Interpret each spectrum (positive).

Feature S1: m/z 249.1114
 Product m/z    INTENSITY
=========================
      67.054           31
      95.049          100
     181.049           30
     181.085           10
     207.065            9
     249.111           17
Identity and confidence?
Composition C14H17O4+; not identified further. Confidence 1.00. Eluted at 477 s.
Assigned peaks: 249.111: C14H17O4+ (precursor) | 207.065: C11H11O4+ loss of C3H6 | 181.085: C10H13O3+ loss of C4H4O | 181.049: C9H9O4+ loss of C5H8 | 95.049: C6H7O+ | 67.054: C5H7+

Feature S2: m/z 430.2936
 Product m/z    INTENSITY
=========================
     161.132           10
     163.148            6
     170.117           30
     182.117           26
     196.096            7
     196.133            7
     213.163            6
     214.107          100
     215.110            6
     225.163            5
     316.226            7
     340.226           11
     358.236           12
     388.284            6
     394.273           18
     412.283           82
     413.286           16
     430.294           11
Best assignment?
Level 2: C26H39NO4 | [M+H]+ | CCC(C)c1c(O)c(C(=O)C2C3C(C)CC(C)CC3C=CC2C2(C)OC2C)c(O)n1C. Eluted at 476 s.
Assigned peaks: 430.294: C26H40NO4+ (precursor) | 412.283: C26H38NO3+ loss of H2O | 394.273: C26H36NO2+ loss of 2 H2O | 388.284: C24H38NO3+ loss of C2H2O | 358.236: C22H32NO3+ (*C1C=CC2CC(C)CC(C)C2C1C(=O)c1c(O)c(C(C)CC)n(C)c1O) | 340.226: C22H30NO2+ loss of C4H10O2 | 316.226: C20H30NO2+ | 225.163: C17H21+ | 214.107: C10H16NO4+ | 213.163: C16H21+ | 196.133: C11H18NO2+ | 196.096: C10H14NO3+ (*C(=O)c1c(O)c(C(C)CC)n(C)c1O) | 182.117: C10H16NO2+ | 170.117: C9H16NO2+ (*c1c(O)c(C(C)CC)n(C)c1O) | 163.148: C12H19+ | 161.132: C12H17+

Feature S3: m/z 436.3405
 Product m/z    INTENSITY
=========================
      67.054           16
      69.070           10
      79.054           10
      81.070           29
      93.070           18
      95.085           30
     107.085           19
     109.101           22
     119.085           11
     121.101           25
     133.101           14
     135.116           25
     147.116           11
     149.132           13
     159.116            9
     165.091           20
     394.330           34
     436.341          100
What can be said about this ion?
Composition C26H46NO4+; not identified further. Confidence 0.99. Eluted at 485 s.
Assigned peaks: 436.341: C26H46NO4+ (precursor) | 394.330: C24H44NO3+ loss of C2H2O | 165.091: C10H13O2+ | 159.116: C12H15+ | 149.132: C11H17+ | 147.116: C11H15+ | 135.116: C10H15+ | 133.101: C10H13+ | 121.101: C9H13+ | 119.085: C9H11+ | 109.101: C8H13+ | 107.085: C8H11+ | 95.085: C7H11+ | 93.070: C7H9+ | 81.070: C6H9+ | 79.054: C6H7+ | 69.070: C5H9+ | 67.054: C5H7+

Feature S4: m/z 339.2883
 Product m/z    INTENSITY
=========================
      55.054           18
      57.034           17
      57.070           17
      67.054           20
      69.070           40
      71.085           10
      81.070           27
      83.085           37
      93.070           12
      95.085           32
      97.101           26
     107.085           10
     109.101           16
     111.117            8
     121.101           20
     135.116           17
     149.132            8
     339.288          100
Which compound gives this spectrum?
Composition C21H39O3+; not identified further. Class: Glycerolipids. May be an in-source fragment. Confidence 1.00. Eluted at 479 s.
Assigned peaks: 339.288: C21H39O3+ (precursor) | 149.132: C11H17+ | 135.116: C10H15+ | 121.101: C9H13+ | 111.117: C8H15+ | 109.101: C8H13+ | 107.085: C8H11+ | 97.101: C7H13+ | 95.085: C7H11+ | 93.070: C7H9+ | 83.085: C6H11+ | 81.070: C6H9+ | 71.085: C5H11+ | 69.070: C5H9+ | 67.054: C5H7+ | 57.070: C4H9+ | 57.034: C3H5O+ | 55.054: C4H7+

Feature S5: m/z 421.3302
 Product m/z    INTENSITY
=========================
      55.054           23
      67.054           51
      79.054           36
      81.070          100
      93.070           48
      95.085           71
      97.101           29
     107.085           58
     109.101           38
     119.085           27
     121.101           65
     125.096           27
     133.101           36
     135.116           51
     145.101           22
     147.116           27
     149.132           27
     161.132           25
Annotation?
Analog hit: Methyl Deoxycholate | COC(=O)CCC(C)C1CCC2C3CCC4CC(O)CCC4(C)C3CC(O)C12C | [M+H]+ | delta +14.0157 | +CH2. Likely C26H44O4, observed as [M+H]+. Suggests one more CH2 (methylated form or homolog). The link is tentative. Eluted at 467 s.
Assigned peaks: 161.132: C12H17+ | 149.132: C11H17+ | 147.116: C11H15+ | 145.101: C11H13+ | 135.116: C10H15+ | 133.101: C10H13+ | 121.101: C9H13+ | 119.085: C9H11+ | 109.101: C8H13+ | 107.085: C8H11+ | 97.101: C7H13+ | 95.085: C7H11+ | 93.070: C7H9+ | 81.070: C6H9+ | 79.054: C6H7+ | 67.054: C5H7+ | 55.054: C4H7+

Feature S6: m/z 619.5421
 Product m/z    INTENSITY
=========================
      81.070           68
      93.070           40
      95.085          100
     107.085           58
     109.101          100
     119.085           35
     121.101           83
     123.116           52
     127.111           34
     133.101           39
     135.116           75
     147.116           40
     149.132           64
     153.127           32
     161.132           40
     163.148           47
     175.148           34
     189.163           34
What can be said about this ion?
Level 4: C43H71O2+. Eluted at 475 s.
Assigned peaks: 189.163: C14H21+ | 175.148: C13H19+ | 163.148: C12H19+ | 161.132: C12H17+ | 153.127: C10H17O+ | 149.132: C11H17+ | 147.116: C11H15+ | 135.116: C10H15+ | 133.101: C10H13+ | 127.111: C8H15O+ | 123.116: C9H15+ | 121.101: C9H13+ | 119.085: C9H11+ | 109.101: C8H13+ | 107.085: C8H11+ | 95.085: C7H11+ | 93.070: C7H9+ | 81.070: C6H9+

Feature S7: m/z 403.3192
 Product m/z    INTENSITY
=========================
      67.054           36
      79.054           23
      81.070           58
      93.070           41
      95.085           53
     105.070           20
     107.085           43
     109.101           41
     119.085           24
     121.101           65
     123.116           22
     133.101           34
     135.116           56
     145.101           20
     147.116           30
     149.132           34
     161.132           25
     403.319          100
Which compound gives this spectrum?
Composition C26H43O3+; not identified further. Confidence 0.99. Eluted at 467 s.
Assigned peaks: 403.319: C26H43O3+ (precursor) | 161.132: C12H17+ | 149.132: C11H17+ | 147.116: C11H15+ | 145.101: C11H13+ | 135.116: C10H15+ | 133.101: C10H13+ | 123.116: C9H15+ | 121.101: C9H13+ | 119.085: C9H11+ | 109.101: C8H13+ | 107.085: C8H11+ | 105.070: C8H9+ | 95.085: C7H11+ | 93.070: C7H9+ | 81.070: C6H9+ | 79.054: C6H7+ | 67.054: C5H7+

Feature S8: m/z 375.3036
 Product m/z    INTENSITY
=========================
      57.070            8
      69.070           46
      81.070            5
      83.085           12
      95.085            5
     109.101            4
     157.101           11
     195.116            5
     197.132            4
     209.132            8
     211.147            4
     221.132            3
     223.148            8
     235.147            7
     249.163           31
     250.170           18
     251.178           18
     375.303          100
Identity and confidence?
Composition C28H39+; not identified further. Confidence 1.00. Eluted at 478 s.
Assigned peaks: 375.303: C28H39+ (precursor) | 251.178: C19H23+ | 250.170: C19H22+• | 249.163: C19H21+ | 235.147: C18H19+ | 223.148: C17H19+ | 221.132: C17H17+ | 211.147: C16H19+ | 209.132: C16H17+ | 197.132: C15H17+ | 195.116: C15H15+ | 157.101: C12H13+ | 109.101: C8H13+ | 95.085: C7H11+ | 83.085: C6H11+ | 81.070: C6H9+ | 69.070: C5H9+ | 57.070: C4H9+

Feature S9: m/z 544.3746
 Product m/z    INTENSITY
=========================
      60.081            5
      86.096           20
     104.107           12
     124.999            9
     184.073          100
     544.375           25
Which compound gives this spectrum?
Composition C29H55NO6P+; not identified further. Confidence 0.97. Eluted at 476 s.
Assigned peaks: 544.375: C29H55NO6P+ (precursor) | 184.073: C5H15NO4P+ | 124.999: C2H6O4P+ | 104.107: C5H14NO+ | 86.096: C5H12N+ | 60.081: C3H10N+
Ranked candidates for C29H55NO6P [M]+: CC1CC=CCCC=CCCCCCCCCCCCCC(OP(=O)(O)OCC[N+](C)(C)C)CC(=O)O1: 11% | none of these: 89%

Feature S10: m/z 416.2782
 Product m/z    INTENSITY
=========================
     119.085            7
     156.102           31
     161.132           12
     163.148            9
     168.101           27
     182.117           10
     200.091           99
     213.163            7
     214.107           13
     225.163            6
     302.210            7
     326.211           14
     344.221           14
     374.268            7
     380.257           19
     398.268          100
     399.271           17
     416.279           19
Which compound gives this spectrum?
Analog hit: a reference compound | CCC(C)c1c(O)c(C(=O)C2C3C(C)CC(C)CC3C=CC2C2(C)OC2C)c(O)n1C | [M+H]+ | delta -14.0157 | -CH2. Ion C25H38NO4+, neutral C25H37NO4. Most simply one CH2 fewer (demethylated form or lower homolog), position undetermined. Treat the relationship as a lead only. Eluted at 484 s.
Assigned peaks: 416.279: C25H38NO4+ (precursor) | 398.268: C25H36NO3+ loss of H2O | 380.257: C25H34NO2+ loss of 2 H2O | 374.268: C23H36NO3+ loss of C2H2O | 344.221: C21H30NO3+ loss of C4H8O | 326.211: C21H28NO2+ loss of C4H10O2 | 302.210: C19H28NO2+ | 225.163: C17H21+ | 214.107: C10H16NO4+ | 213.163: C16H21+ | 200.091: C9H14NO4+ | 182.117: C10H16NO2+ | 168.101: C9H14NO2+ | 163.148: C12H19+ | 161.132: C12H17+ | 156.102: C8H14NO2+ | 119.085: C9H11+

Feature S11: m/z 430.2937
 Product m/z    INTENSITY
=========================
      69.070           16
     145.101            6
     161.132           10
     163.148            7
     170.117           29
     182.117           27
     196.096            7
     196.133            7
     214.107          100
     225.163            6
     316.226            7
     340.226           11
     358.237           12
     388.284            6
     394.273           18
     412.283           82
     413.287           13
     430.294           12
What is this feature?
[M+H]+ of C26H39NO4; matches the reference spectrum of CCC(C)c1c(O)c(C(=O)C2C3C(C)CC(C)CC3C=CC2C2(C)OC2C)c(O)n1C. Eluted at 487 s.
Assigned peaks: 430.294: C26H40NO4+ (precursor) | 412.283: C26H38NO3+ loss of H2O | 394.273: C26H36NO2+ loss of 2 H2O | 388.284: C24H38NO3+ loss of C2H2O | 358.237: C22H32NO3+ (*C1C=CC2CC(C)CC(C)C2C1C(=O)c1c(O)c(C(C)CC)n(C)c1O) | 340.226: C22H30NO2+ loss of C4H10O2 | 316.226: C20H30NO2+ | 225.163: C17H21+ | 214.107: C10H16NO4+ | 196.133: C11H18NO2+ | 196.096: C10H14NO3+ (*C(=O)c1c(O)c(C(C)CC)n(C)c1O) | 182.117: C10H16NO2+ | 170.117: C9H16NO2+ (*c1c(O)c(C(C)CC)n(C)c1O) | 163.148: C12H19+ | 161.132: C12H17+ | 145.101: C11H13+ | 69.070: C5H9+

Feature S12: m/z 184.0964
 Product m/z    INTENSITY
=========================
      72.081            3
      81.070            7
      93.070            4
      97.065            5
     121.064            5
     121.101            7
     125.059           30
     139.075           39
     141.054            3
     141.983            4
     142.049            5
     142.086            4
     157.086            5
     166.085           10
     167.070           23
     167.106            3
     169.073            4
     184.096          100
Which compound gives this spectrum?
Composition C9H14NO3+; not identified further. Confidence 1.00. Eluted at 473 s.
Assigned peaks: 184.096: C9H14NO3+ (precursor) | 167.070: C9H11O3+ loss of NH3 | 166.085: C9H12NO2+ loss of H2O | 157.086: C8H13O3+ loss of HCN | 142.086: C7H12NO2+ loss of C2H2O | 142.049: C6H8NO3+ loss of C3H6 | 141.054: C7H9O3+ loss of C2H5N | 139.075: C8H11O2+ loss of CH3NO | 125.059: C7H9O2+ loss of C2H5NO | 121.064: C8H9O+ loss of CH5NO2 | 97.065: C6H9O+ loss of C3H5NO2 | 93.070: C7H9+ loss of C2H5NO3 | 81.070: C6H9+ | 72.081: C4H10N+

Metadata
Study organism: Alternaria
MS platform: Q Exactive
Preparation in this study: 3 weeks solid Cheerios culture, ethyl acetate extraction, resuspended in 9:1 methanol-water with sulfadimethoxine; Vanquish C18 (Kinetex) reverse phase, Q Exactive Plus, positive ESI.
Extract: ethyl acetate
Material: fungal culture extract
Time: 3 weeks
Method: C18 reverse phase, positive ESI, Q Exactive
Project: Chemical and Genetic Fungal Diversity
Accession: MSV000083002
